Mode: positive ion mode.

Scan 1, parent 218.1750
strong (>30%): 118.0862 [C5H12NO2+] 200.1280
medium (5-30%): 78.0550 [C2H8NO2+] 128.9512 154.9437 172.9540 190.9539 201.1344 218.1746 [C11H24NO3+ precursor]
weak (<5%): 57.0706 74.0608 84.9603 86.0606 87.0451 [C4H7O2+] 95.0497 100.9279 102.0922 108.0454 119.0907 123.1097 123.1181 146.9626 149.0136 158.0823 174.0553 176.9426 176.9734 183.9137 190.9400 190.9668 201.9245 202.1095 212.9379
Composition C11H24NO3+; not identified further. (p = 0.92). Observed at 20 s.

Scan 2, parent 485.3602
strong (>30%): 102.0913 [C5H12NO+] 184.1697 [C11H22NO+] 485.3579 [C26H49N2O6+ precursor]
medium (5-30%): 84.0815 [C5H10N+] 202.1090
weak (<5%): 76.0056 77.9353 119.8662 145.1649 264.0023 353.9507 385.2756 [C25H37O3+]
C26H49N2O6+; most likely C26H48N2O6 as [M+H]+. No structure assigned. (p = 0.95). Observed at 38 s.
Chance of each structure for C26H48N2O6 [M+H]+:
CC1(C)CC(OC(=O)CCC(=O)OC2CC(C)(C)N(CCO)C(C)(C)C2)CC(C)(C)N1CCO, p=49%
CCON1C(C)(C)CC(OC(=O)CCC(=O)OC2CC(C)(C)N(OCC)C(C)(C)C2)CC1(C)C, p=5%
none of these, p=46%

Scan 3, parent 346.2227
strong (>30%): 102.0914 [C5H12NO+] 346.2223 [C17H32NO6+ precursor]
medium (5-30%): 62.0607 [C2H8NO+] 123.1182
weak (<5%): 106.9463 224.1520
C17H32NO6+; most likely C17H31NO6 as [M+H]+. No structure assigned. (p = 0.98). Observed at 48 s.
Chance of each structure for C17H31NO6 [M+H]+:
CC1(C)CC(OC(=O)CCC(=O)OCCO)CC(C)(C)N1CCO (in silico), p=16%
CC1(C)CC(OCCOC(=O)CCC(=O)O)CC(C)(C)N1CCO (in silico), p=5%
none of these, p=79%

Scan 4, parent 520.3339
strong (>30%): 89.0596 [C4H9O2+] 133.0858 [C6H13O3+]
medium (5-30%): 81.0704 [C6H9+] 84.0815 87.0445 [C4H7O2+] 123.1167 [C9H15+] 177.1147 [C11H15NO+•] 202.1102 216.1221 [C10H18NO4+] 285.1885 391.7424 392.2490
weak (<5%): 73.9447 90.0634 99.0446 143.0950 159.0668 166.1607 178.1165 184.0762 284.1849 291.1965 394.8676 413.7419 414.2407
Composition C22H50NO12+; not identified further. Class: Organooxygen compounds. (p = 0.97). Observed at 139 s.

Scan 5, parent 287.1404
strong (>30%): 90.9765 175.0153 [C6H8O4P+] 237.9091
medium (5-30%): 57.0706 [C4H9+] 84.9604 123.1178 [C9H15+] 124.0874 128.1497 165.1150 231.0809 240.9129 265.9063
weak (<5%): 69.0706 [C5H9+] 69.9021 81.0707 [C6H9+] 83.0499 [C5H7O+] 178.1814 242.9094
C14H24O4P+; most likely C14H23O4P as [M+H]+. No structure assigned. Class: Organic phosphoric acids and derivatives. (p = 0.92). Observed at 241 s.
Chance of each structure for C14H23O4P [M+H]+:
(3,5-ditert-butylphenyl) dihydrogen phosphate, CC(C)(C)c1cc(OP(=O)(O)O)cc(C(C)(C)C)c1, p=6%
(2,4-ditert-butylphenyl) dihydrogen phosphate, CC(C)(C)c1ccc(OP(=O)(O)O)c(C(C)(C)C)c1, p=5%
dibutyl phenyl phosphate, CCCCOP(=O)(OCCCC)Oc1ccccc1, p=4%
none of these, p=85%

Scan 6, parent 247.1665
strong (>30%): 124.0869 [C6H10N3+]
medium (5-30%): 201.9462 206.9514 224.9621 230.1409 [C12H16N5+ (NH3 lost)]
weak (<5%): 60.0784 74.9875 83.0608 84.9021 84.9603 86.0366 125.0917 148.0890 163.9660 183.9342
Composition C12H19N6+; not identified further. (p = 0.93). Observed at 252 s.

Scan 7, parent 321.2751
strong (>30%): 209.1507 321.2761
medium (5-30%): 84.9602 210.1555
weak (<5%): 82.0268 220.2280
No confident match or formula. Observed at 260 s.

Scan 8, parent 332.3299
strong (>30%): 91.0541 [C7H7+] 332.3302 [C23H42N+ precursor]
medium (5-30%): 58.0655 [C3H8N+] 149.0615 240.2684 [C16H34N+ (C7H8 lost)]
weak (<5%): 69.0458 81.0703 92.0583 95.0860 95.9256 109.1024 119.0859 121.1015 151.0983 151.1127 173.0952 223.2325 241.2751 248.1051 269.2137 285.8547 287.2032 293.2129 308.8713
[M]+ of C23H42N: Benzyl-dimethyl-tetradecylammonium, CCCCCCCCCCCCCC[N+](C)(C)Cc1ccccc1, or an isomer much like it. Class: Benzene and substituted derivatives. (p = 0.94). Observed at 309 s.
Chance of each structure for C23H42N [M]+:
Benzyl-dimethyl-tetradecylammonium, CCCCCCCCCCCCCC[N+](C)(C)Cc1ccccc1, p=94%
none of these, p=6%

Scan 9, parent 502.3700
strong (>30%): 71.0858 [C5H11+] 89.0597 121.0648 [C8H9O+] 133.0874 165.0931 359.2052 [C18H31O7+]
medium (5-30%): 57.0706 [C4H9+] 81.0707 [C6H9+] 85.1019 [C6H13+] 86.0969 87.0445 [C4H7O2+] 122.0691 135.0813 [C9H11O+] 147.0815 172.9958 177.1139 184.0757 [C12H10NO+] 209.1206 247.2071 [C17H27O+] 264.2707 291.2343 321.2946 343.0683 360.2131 439.9470 464.2458 464.4077 485.3506
weak (<5%): 57.9260 90.0635 115.9620 143.9233 364.2035
Composition C27H52NO7+; not identified further. Class: Benzene and substituted derivatives. (p = 1.00). Observed at 311 s.

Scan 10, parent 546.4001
strong (>30%): 71.0857 [C5H11+] 89.0597 133.0860 291.2303 [C19H31O2+]
medium (5-30%): 57.0707 [C4H9+] 85.1010 [C6H13+] 87.0446 [C4H7O2+] 121.0648 [C8H9O+] 135.0815 163.1136 165.0911 [C10H13O2+] 177.1142 184.0758 [C12H10NO+] 209.1189 [C15H15N+•] 247.2085 292.2379 403.2392 529.3845
weak (<5%): 59.9479 79.0547 81.0707 83.1165 85.0972 85.9287 90.0634 103.0436 104.1080 131.0712 [C6H11O3+] 134.0902 147.0818 194.8226 211.1358 216.9386 248.2145
C29H56NO8+; most likely C29H52O8 as [M+NH4]+. No structure assigned. Class: Phenol ethers. (p = 0.95). Observed at 314 s.
Chance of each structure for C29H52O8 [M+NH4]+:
CCCCCCCCCc1ccc(OCCOCCOCCOCCOCCOCCOCCO)cc1, p=49%
CCCCCCC(C)(C)c1ccc(OCCOCCOCCOCCOCCOCCOCCO)cc1, p=6%
CCC(C)CCC(CC)c1ccc(OCCOCCOCCOCCOCCOCCOCCO)cc1, p=5%
CC(C)CCCCCCc1ccc(OCCOCCOCCOCCOCCOCCOCCO)cc1, p=3%
none of these, p=37%

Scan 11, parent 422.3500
strong (>30%): 57.0703 [C4H9+] 71.0858 [C5H11+] 73.0286 [C3H5O2+] 89.0596 133.0861 195.1228 [C8H19O5+] 377.3268 [C21H45O5+ (CH3NO lost)]
medium (5-30%): 69.0705 [C5H9+] 85.1012 [C6H13+] 151.0976 177.1143 184.0760 196.1288 378.3360
weak (<5%): 90.0644 107.0710 [C4H11O3+] 109.1021 182.9845 237.1149 347.8067 353.6579
C22H48NO6+; most likely C22H44O6 as [M+NH4]+. No structure assigned. Class: Carboxylic acids and derivatives. (p = 0.93). Observed at 340 s.
Chance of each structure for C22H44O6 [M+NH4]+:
CCCCCCCCCCCCCOCCOCCOCCOCCOC=O (in silico), p=20%
none of these, p=80%

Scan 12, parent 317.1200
strong (>30%): 113.0596 [C6H9O2+] 317.1203 [C12H22NaO8+ precursor]
medium (5-30%): 55.0186 [C3H3O+]
weak (<5%): 51.9035 80.9484 82.9454 90.9771 173.0158 181.9511 183.9428 204.2019 299.9972
Composition C12H22NaO8+; not identified further. Class: Carboxylic acids and derivatives. Another ion of the same compound would help confirm this. (p = 0.91). Observed at 418 s.

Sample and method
Mass spectrometer: Q Exactive
Run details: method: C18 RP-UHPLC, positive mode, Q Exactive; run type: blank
Study: ONR HumanStudy
Tags: Sleep
